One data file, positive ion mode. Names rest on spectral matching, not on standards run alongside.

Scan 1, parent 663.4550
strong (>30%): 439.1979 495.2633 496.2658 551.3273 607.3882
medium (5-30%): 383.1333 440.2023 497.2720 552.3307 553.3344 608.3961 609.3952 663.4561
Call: Putatively Tris(2,4-di-tert-butylphenyl)phosphate (C42H63O4P, [M+H]+): CC(C)(C)c1ccc(OP(=O)(Oc2ccc(C(C)(C)C)cc2C(C)(C)C)Oc2ccc(C(C)(C)C)cc2C(C)(C)C)c(C(C)(C)C)c1. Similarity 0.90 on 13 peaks. tR 11.0 min.
Fragment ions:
- m/z 551.3273 C34H48O4P+
- m/z 663.4561 precursor

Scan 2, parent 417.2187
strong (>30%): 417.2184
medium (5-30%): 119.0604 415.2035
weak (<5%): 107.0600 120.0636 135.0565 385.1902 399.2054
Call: Ion C23H30FN2O4+; neutral C23H29FN2O4, RDBE 10; structure open. tR 4.4 min.
Fragment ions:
- m/z 107.0600 C6H7N2+
- m/z 119.0604 C7H7N2+
- m/z 135.0565 C4H8FN2O2+
- m/z 417.2184 precursor

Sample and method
Species: Sarcophyton glaucum
MS platform: maXis
This injection: method: C18 reverse phase, ESI positive, maXis; material: soft coral, dried; extract: dichloromethane-methanol (1:1); setting: marine, 5-30 m depth
Project: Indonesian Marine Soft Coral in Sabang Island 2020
Keywords: Diterpenoid, Cembrane, Sabang Island
Accession: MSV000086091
